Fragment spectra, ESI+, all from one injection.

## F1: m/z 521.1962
60.0447 21
84.0444 37
98.0600 66 C5H8NO+
108.0443 220 C6H6NO+
109.0283 45 C6H5O2+
126.0549 999 C6H8NO2+
138.0549 288 C7H8NO2+
140.0707 15
144.0656 15
150.0545 26
168.0654 722 C8H10NO3+
186.0760 78 C8H12NO4+
210.0760 39
228.0865 138 C10H14NO5+
246.0968 158 C10H16NO6+
Assignment: Composition C21H33N2O13+; not identified further. tR 2.6 min.
Candidates, with the chance of each: (DAG)(NAM)-None, CC(=O)NC1C(OC2C(CO)OC(O)C(NC(C)=O)C2OC(C)C(=O)O)OC(COC(C)=O)C(O)C1O as [M+H-H2O]+, p=0.27; CC(=O)NC1C(OC2C3COC(O3)C(NC(C)=O)C2OC(C)C(=O)O)OC(COC(C)=O)C(O)C1O as [M+H]+ (in silico), p=0.09; something else, p=0.64

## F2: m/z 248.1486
56.0498 26 C3H6N+
69.0700 134 C5H9+
70.0652 178 C4H8N+
71.0492 133
73.0649 21 C4H9O+
88.0757 91 C4H10NO+
97.0647 43 C6H9O+
99.0440 17
104.0528 60
115.0752 39 C6H11O2+
116.0706 111 C5H10NO2+
117.0547 56
134.0812 999 C5H12NO3+
184.1331 101 C10H18NO2+ loss of CH2O2 + H2O
202.1436 34
204.1022 21
230.1387 281 C11H20NO4+ loss of H2O
248.1492 146 precursor
Assignment: Level 3: related to the [M+H]+ ion of a known compound, CCCC(O)CC(=O)NC(CCO)C(=O)O, with +CH2 (+14.0157 Da). Likely C11H21NO5, observed as [M+H]+. The scaffold is a hypothesis. tR 2.4 min.

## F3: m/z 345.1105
72.0808 133 C4H10N+
86.0965 15
89.1073 93 C4H13N2+
115.0866 24
132.0443 12
136.0758 19
137.0598 64 C8H9O2+
145.0285 43 C9H5O2+
177.0546 999 C10H9O3+
248.1279 379 C14H18NO3+ loss of H3NO3S
257.0112 56 C10H9O6S+ loss of C4H12N2
259.1187 22
265.1544 170 C14H21N2O3+ loss of SO3
284.1149 11
302.1249 26
327.1192 10
328.0841 37
Assignment: C14H21N2O6S+; most likely C14H20N2O6S as [M+H]+. No structure assigned. tR 2.6 min.
Candidates for C14H20N2O6S [M+H]+, with the chance of each: COc1cc(C=CC(O)=NCCCCN)ccc1OS(=O)(=O)O, p=0.45; something else, p=0.55

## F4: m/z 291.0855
85.0285 26
86.0965 22
113.0233 22
147.0441 68 C9H7O2+
161.0598 61 C10H9O2+
173.1286 18
185.0600 13
187.0390 12
187.1442 21
189.0544 29
227.0699 28
231.0653 35
237.0540 19
245.0443 999 C13H9O5+ loss of C2H6O
255.0650 249 C15H11O4+ loss of 2 H2O
273.0754 238 C15H13O5+ loss of H2O
291.0858 218 precursor
Assignment: C15H15O6+; most likely C15H14O6 as [M+H]+. No structure assigned. tR 2.3 min.

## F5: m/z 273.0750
72.0810 65
84.0807 44
86.0963 114
113.0232 89 C5H5O3+
119.0493 34
129.1020 38
147.0442 153 C9H7O2+
161.0598 123 C10H9O2+
185.0592 43 C12H9O2+ loss of C3H4O3
189.0544 39
209.0585 37
213.0540 68 C13H9O3+ loss of C2H4O2
227.0696 114 C14H11O3+ loss of CH2O2
231.0658 99 C13H11O4+ loss of C2H2O
237.0547 88 C15H9O3+ loss of 2 H2O
245.0445 536 C13H9O5+ loss of C2H4
255.0649 999 C15H11O4+ loss of H2O
273.0744 369 precursor
Assignment: Level 4: C15H13O5+. May be an in-source fragment of F4. tR 2.4 min.

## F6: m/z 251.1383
72.0808 254 C4H10N+
84.0808 12
86.0964 58
89.1073 280 C4H13N2+
115.0866 18 C5H11N2O+
129.1019 11
130.0862 12
135.0441 11 C8H7O2+
137.0596 46
145.0281 12
147.1129 19
163.0389 999 C9H7O3+ loss of C4H12N2
179.0699 12
234.1123 216 C13H16NO3+ loss of NH3
251.1390 104 precursor
Assignment: Tentative: Caffeoyl putrescin (C13H18N2O3, [M+H]+), NCCCCNC(=O)C=Cc1ccc(O)c(O)c1, or a close isomer. Class: Phenylpropanoids and polyketides > Cinnamic acids and derivatives. tR 2.6 min.

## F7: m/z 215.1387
55.0546 20 C4H7+
70.0652 61 C4H8N+ pyrrolinium (proline/pyrrolidine immonium)
72.0808 441 C4H10N+ valine immonium
116.0706 999 C5H10NO2+ loss of C5H9NO
131.9299 72
133.9266 39
149.9404 113
150.9419 26
151.9375 80
169.0610 55
196.0963 11
215.1400 70 precursor
Assignment: Level 2: Valylproline | C10H18N2O3 | [M+H]+ | CC(C)C(N)C(=O)N1CCCC1C(=O)O. Compound class: Carboxylic acids and derivatives. tR 2.2 min.

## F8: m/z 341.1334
55.0182 12
57.0338 18
69.0336 85 C4H5O+
71.0492 56 C4H7O+
81.0335 162 C5H5O+
99.0440 116 C5H7O2+
117.0547 40 C5H9O3+
189.0656 48 C10H9N2O2+
191.0812 46 C10H11N2O2+
207.0763 999 C10H11N2O3+
249.0870 18
287.1021 16
305.1134 41 C15H17N2O5+ loss of 2 H2O
323.1234 374 C15H19N2O6+ loss of H2O
341.1337 46 precursor
Assignment: C15H21N2O7+; most likely C15H20N2O7 as [M+H]+. No structure assigned. tR 2.4 min.

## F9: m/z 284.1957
81.0448 51 C4H5N2+
86.0964 22
95.0605 30
107.0603 159 C6H7N2+
110.0713 12
124.0869 464 C6H10N3+
125.0709 151 C6H9N2O+
142.0974 494 C6H12N3O+
163.0388 27
199.0054 11
248.1755 597 C14H22N3O+ loss of 2 H2O
266.1860 999 C14H24N3O2+ loss of H2O
284.1963 258 precursor
Assignment: C14H26N3O3+; most likely C14H25N3O3 as [M+H]+. No structure assigned. tR 2.5 min.
Candidates for C14H25N3O3 [M+H]+, with the chance of each: CCCCCC(O)CC(=O)NC(CO)Cc1cnc[nH]1 (in silico), p=0.07; CCC(O)CCCCC(=O)NC(CO)Cc1cnc[nH]1 (in silico), p=0.03; O=C(CCCCCCCO)NC(CO)Cc1cnc[nH]1 (in silico), p=0.03; something else, p=0.87

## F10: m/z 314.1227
70.0652 44 C4H8N+
116.0704 17 C5H10NO2+
133.0650 18 C9H9O+
148.0604 15
153.0181 57 C7H5O4+
180.0658 34 C9H10NO3+
222.0764 56 C11H12NO4+ loss of C3H8O3
230.0807 17 C13H12NO3+ loss of CH8O4
236.0916 29 C12H14NO4+ loss of C2H6O3
239.9591 33
240.0863 32 C11H14NO5+ loss of C3H6O2
254.1018 93 C12H16NO5+ loss of C2H4O2
260.0910 58 C14H14NO4+ loss of 3 H2O
268.1180 15
277.0364 75
278.1021 271 C14H16NO5+ loss of 2 H2O
296.1125 393 C14H18NO6+ loss of H2O
314.1231 999 precursor
Assignment: C14H20NO7+; most likely C14H19NO7 as [M+H]+. No structure assigned. tR 2.1 min.

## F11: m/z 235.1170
69.0336 25
83.0491 33
89.1072 33
97.0648 60 C6H9O+
107.0855 39
109.1012 28
125.0597 323 C7H9O2+
135.0805 41 C9H11O+
136.0394 62
143.0703 999 C7H11O3+ loss of C3H8O3
147.0440 201 C9H7O2+ loss of CH12O4
153.0912 55 C9H13O2+ loss of CH6O4
163.0753 55 C10H11O2+ loss of H8O4
181.0855 34
199.0964 34
208.0605 77
215.9959 82
218.1175 40
Assignment: C10H19O6+; most likely C10H18O6 as [M+H]+. No structure assigned. tR 2.6 min.

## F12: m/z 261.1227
84.0807 31
85.0283 39
86.0965 67
126.0918 27
129.1028 25
143.1181 44
149.0124 28
160.0756 102 C10H10NO+
172.1333 51
184.0754 110 C12H10NO+ loss of C2H7NO2
186.0912 195 C12H12NO+ loss of C2H5NO2
198.0914 51 C13H12NO+ loss of CH5NO2
214.0860 48 C13H12NO2+ loss of CH5NO
226.0859 26 C14H12NO2+ loss of H2O + NH3
232.0966 945 C13H14NO3+ loss of CH3N
244.0966 999 C14H14NO3+ loss of NH3
244.1907 42
261.1256 61 precursor
Assignment: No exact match. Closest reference: Piperine, O=C(C=CC=Cc1ccc2c(c1)OCO2)N1CCCCC1 ([M+NH4]+ 303.1703), shifted by -42.0470 (-C3H6). Formula C14H13NO3, [M+NH4]+. The formula is firmer than the structure. tR 2.3 min.

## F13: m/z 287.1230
70.0652 324 C4H8N+
72.0809 20
74.0600 17
83.0491 32
85.0286 15
86.0964 32
111.0440 15
112.0757 999 C6H10NO+
120.0114 20
122.0272 48
123.0440 139 C7H7O2+
124.0474 26
135.0261 19
140.0705 473 C7H10NO2+
165.0547 86 C9H9O3+
166.0579 22
199.0069 31
215.1389 34
Assignment: C12H19N2O6+; most likely C12H18N2O6 as [M+H]+. No structure assigned. Likely class: Carboxylic acids and derivatives. tR 2.3 min.
Candidates for C12H18N2O6 [M+H]+, with the chance of each: CC(=O)N1CCCC1C(=O)NC(CCC(=O)O)C(=O)O (in silico), p=0.10; something else, p=0.90

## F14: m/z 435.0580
95.0490 23
102.0547 19
111.0443 22
129.0547 41 C6H9O3+
133.0607 12
139.0393 21
146.0634 13
147.0656 31
153.0004 19
157.0498 17
162.0311 32
163.0389 999 C9H7O3+
182.9746 14
199.0059 315 C8H7O4S+
200.9851 167 C7H5O5S+
227.0660 23
242.9958 153 C9H7O6S+
244.0924 11
Assignment: C16H19O12S+; most likely C16H18O12S as [M+H]+. No structure assigned. Likely class: Organooxygen compounds. tR 2.5 min.

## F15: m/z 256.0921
69.0448 562 C3H5N2+
88.0393 999 C3H6NO2+
101.0233 247 C4H5O3+
110.0712 187 C5H8N3+
113.0710 28
124.0394 117 C6H6NO2+
142.0499 321 C6H8NO3+
152.0344 205 C7H6NO3+
156.0767 340 C6H10N3O2+
170.0447 962 C7H8NO4+ loss of C3H6N2O
171.0217 59
188.0553 734 C7H10NO5+ loss of C3H4N2
209.0601 51
210.0605 53
227.0699 111
237.0534 90
238.0603 85
256.0921 42 precursor
Assignment: C10H14N3O5+; most likely C10H13N3O5 as [M+H]+. No structure assigned. tR 2.3 min.
Candidates for C10H13N3O5 [M+H]+, with the chance of each: 2-(3-imidazol-1-ylpropanoylamino)butanedioic acid, O=C(O)CC(NC(=O)CCn1ccnc1)C(=O)O (in silico), p=0.09; 2-(3-pyrazol-1-ylpropanoylamino)butanedioic acid, O=C(O)CC(NC(=O)CCn1cccn1)C(=O)O, p=0.05; something else, p=0.86

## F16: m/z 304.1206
59.0494 124 C3H7O+
88.0393 157 C3H6NO2+
91.0543 153 C7H7+
93.0699 188 C7H9+
109.1012 150 C8H13+
119.0855 801 C9H11+
137.0961 996 C9H13O+
146.0270 196 C5H8NO2S+
147.0804 113 C10H11O+
151.0576 119 C9H11S+
165.0910 526 C10H13O2+
169.0681 878 C9H13OS+
197.0630 999 C10H13O2S+
215.0734 527 C10H15O3S+ loss of C3H7NO2
240.1052 124 C12H18NO2S+ loss of CH2O2 + H2O
258.1155 373 C12H20NO3S+ loss of CH2O2
286.1105 197 C13H20NO4S+ loss of H2O
287.0942 454 C13H19O5S+ loss of NH3
Assignment: Composition C13H22NO5S+; not identified further. tR 2.5 min.

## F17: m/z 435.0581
72.0808 20
96.0445 20
111.0443 20
129.0549 49 C6H9O3+
144.0659 24
148.0604 75
157.0492 20
162.0313 34
163.0390 999 C9H7O3+
169.0968 38
187.0389 65 C11H7O3+
199.0059 327 C8H7O4S+
200.9848 207 C7H5O5S+
224.9841 99
242.9957 499 C9H7O6S+
303.0616 20
323.1564 20
389.0493 48
Assignment: C16H19O12S+; most likely C16H18O12S as [M+H]+. No structure assigned. Likely class: Organooxygen compounds. tR 2.1 min.

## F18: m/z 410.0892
72.0811 101
88.0393 268
117.9958 490
136.0758 121
139.0389 806 C7H7O3+
155.0161 999 C7H7O2S+
163.0387 462 C9H7O3+
178.0323 165 C9H8NOS+
181.0318 225 C9H9O2S+
183.0111 410 C8H7O3S+
196.0430 189 C9H10NO2S+
197.0268 91 C9H9O3S+
225.0212 311 C10H9O4S+
242.0480 539 C10H12NO4S+
254.0479 210 C11H12NO4S+
255.0317 239 C11H11O5S+
272.0587 246 C11H14NO5S+
303.0316 843 C15H11O5S+
Assignment: The ion is best explained as C18H20NO8S+. tR 2.3 min.

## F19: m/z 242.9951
62.0604 44
81.0699 34
84.0808 16
86.0963 61
97.0106 55 C5H5S+
102.0913 289
123.1168 98
125.0058 103 C6H5OS+
129.1020 34
135.0439 98 C8H7O2+
141.0008 28
153.0005 129 C7H5O2S+ loss of C2H2O4
162.0311 90
163.0389 999 C9H7O3+ loss of SO3
182.9746 237
199.0059 399 C8H7O4S+ loss of CO2
200.9853 250 C7H5O5S+ loss of C2H2O
214.0858 102
Assignment: Composition C9H7O6S+; not identified further. tR 2.5 min.

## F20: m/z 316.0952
70.0653 19
72.0808 13
86.0965 17
100.0215 474 C4H6NS+
100.0754 26
116.0705 25
130.0498 15
153.0545 30
157.0434 26
158.0271 61 C6H8NO2S+
175.0536 52 C6H11N2O2S+
185.0383 18
195.0651 28
203.0484 999 C7H11N2O3S+
213.0691 430 C9H13N2O2S+
316.0959 57 precursor
Assignment: C12H18N3O5S+; most likely C12H17N3O5S as [M+H]+. No structure assigned. Likely class: Carboxylic acids and derivatives. tR 2.3 min.

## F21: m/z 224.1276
58.0654 30
60.0810 10
93.0699 18
105.0698 25 C8H9+
113.9635 21
120.0807 123 C8H10N+ phenylalanine immonium
121.0645 21
131.0491 26 C9H7O+ loss of C3H11NO2
141.9211 11
141.9587 29
155.9745 11
159.9692 26
160.1120 677 C11H14N+ loss of CH2O2 + H2O
165.0545 62
178.1225 999 C11H16NO+ loss of CH2O2
206.1173 148 C12H16NO2+ loss of H2O
224.1279 380 precursor
Assignment: [M+H]+ of C12H17NO3; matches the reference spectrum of CC(O)CNC(Cc1ccccc1)C(=O)O. tR 2.6 min.

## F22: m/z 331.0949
70.0653 13
72.0808 468 C4H10N+
86.0964 18
89.1073 577 C4H13N2+
115.0866 17
163.0389 999 C9H7O3+
186.1235 25
217.1176 10
234.1123 423 C13H16NO3+ loss of H3NO3S
242.9956 178 C9H7O6S+ loss of C4H12N2
251.1387 242 C13H19N2O3+ loss of SO3
314.0688 101 C13H16NO6S+ loss of NH3
Assignment: C13H19N2O6S+; most likely C13H18N2O6S as [M+H]+. No structure assigned. Likely class: Organic sulfuric acids and derivatives. tR 2.5 min.
Candidates for C13H18N2O6S [M+H]+, with the chance of each: NCCCCN=C(O)C=Cc1ccc(O)c(OS(=O)(=O)O)c1, p=0.27; something else, p=0.73

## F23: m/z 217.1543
55.0546 38
72.0808 999 C4H10N+
100.0757 57 C5H10NO+
116.0706 11
117.0739 12
118.0863 50 C5H12NO2+ loss of C5H9NO
131.0015 40
133.9267 25
149.0121 117
151.9377 42
167.0229 20
171.1494 21
172.0425 11
177.0068 79
195.0182 12
217.1547 27 precursor
Assignment: C10H21N2O3+; most likely C10H20N2O3 as [M+H]+. No structure assigned. Likely class: Carboxylic acids and derivatives. tR 2.1 min.

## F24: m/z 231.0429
84.0808 22
86.0965 31
96.0444 150 C5H6NO+
105.0449 27
124.0393 999 C6H6NO2+
141.0004 31
149.0123 24
149.0710 84 C8H9N2O+ loss of H2O3S
150.0549 280 C8H8NO2+ loss of H3NO2S
151.0586 49
200.0093 19
201.0054 20
210.0639 22
213.0029 12
213.0328 298 C8H9N2O3S+ loss of H2O
231.0433 498 precursor
Assignment: C8H11N2O4S+; most likely C8H10N2O4S as [M+H]+. No structure assigned. tR 2.2 min.
Candidates for C8H10N2O4S [M+H]+, with the chance of each: O=C(NCCS(=O)(=O)O)c1ccccn1 (in silico), p=0.22; something else, p=0.78

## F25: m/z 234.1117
56.0499 53 C3H6N+
58.0655 12
72.0808 48 C4H10N+
74.0600 627 C3H8NO+
75.0633 48
86.0965 91 C5H12N+
101.0712 12
132.1019 166
133.1053 19
148.9894 59
151.9763 21
163.0390 999 C9H7O3+ loss of C4H9N
164.9845 128
187.1444 79
192.9792 81
198.0762 19
215.1389 25
234.1123 911 precursor
Assignment: Composition C13H16NO3+; not identified further. Another ion of the same compound would help confirm this. tR 2.4 min.

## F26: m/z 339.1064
67.0544 28
83.0492 28
93.0334 15
95.0491 101 C6H7O+
111.0440 92 C6H7O2+
123.0440 999 C7H7O2+
129.0546 20
136.0755 15
137.0593 37
139.0389 79 C7H7O3+
147.0440 198 C9H7O2+
152.0704 30
164.0706 28
165.0546 566 C9H9O3+
171.0652 15
293.1010 13
303.1331 17
339.1067 44 precursor
Assignment: Composition C16H19O8+; not identified further. tR 2.6 min.

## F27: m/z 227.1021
70.0652 241 C4H8N+ pyrrolinium (proline/pyrrolidine immonium)
84.0444 418 C4H6NO+
86.0963 13 C5H12N+
116.0706 999 C5H10NO2+
134.0966 19
136.0756 14 C8H10NO+ loss of C2H5NO3
162.9895 15
164.0710 14 C9H10NO2+ loss of CH5NO2
167.0703 54 C9H11O3+ loss of CH4N2O
177.0550 11
181.0972 151 C9H13N2O2+ loss of CH2O2
182.0814 16 C9H12NO3+ loss of CH3NO
197.0121 26
209.0921 93 C10H13N2O3+ loss of H2O
227.1029 207 precursor
Assignment: Level 2: PyroGlu-Pro | C10H14N2O4 | [M+H]+ | O=C1CCC(C(=O)N2CCCC2C(=O)O)N1. Class: Organic acids and derivatives > Carboxylic acids and derivatives. tR 2.3 min.

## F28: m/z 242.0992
83.0603 24
112.0369 139 C3H7NNaO2+
153.0523 108 C6H10NaO3+ loss of C3H7NO2
171.0625 14 C6H12NaO4+ loss of C3H5NO
194.0789 6 C8H13NNaO3+ loss of CH4O2
196.1457 6
224.0891 133 C9H15NNaO4+ loss of H2O
242.0997 999 precursor
Assignment: pantothenic acid, C9H17NO5, [M+Na]+, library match (level 2). SMILES CC(C)(CO)C(O)C(=O)NCCC(=O)O. Belongs to Organic oxygen compounds > Organooxygen compounds. tR 2.4 min.

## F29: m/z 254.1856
60.0447 13
69.0335 38
71.0491 14
87.0441 28
89.0596 72
95.0603 950 C5H7N2+
97.1013 12
103.0389 99
112.0868 979 C5H10N3+
120.0806 19
121.0854 22
131.0701 35
133.0857 32
166.0862 19
218.1650 198 C13H20N3+ loss of 2 H2O
236.1755 999 C13H22N3O+ loss of H2O
254.1859 872 precursor
Assignment: C13H24N3O2+; most likely C13H23N3O2 as [M+H]+. No structure assigned. Likely class: Fatty Acyls. tR 2.6 min.
Candidates for C13H23N3O2 [M+H]+, with the chance of each: CCCCCC(O)CC(=O)NCCc1cnc[nH]1 (in silico), p=0.14; something else, p=0.86

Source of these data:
Source: Ursus arctos
Acquired on: Q Exactive
Sample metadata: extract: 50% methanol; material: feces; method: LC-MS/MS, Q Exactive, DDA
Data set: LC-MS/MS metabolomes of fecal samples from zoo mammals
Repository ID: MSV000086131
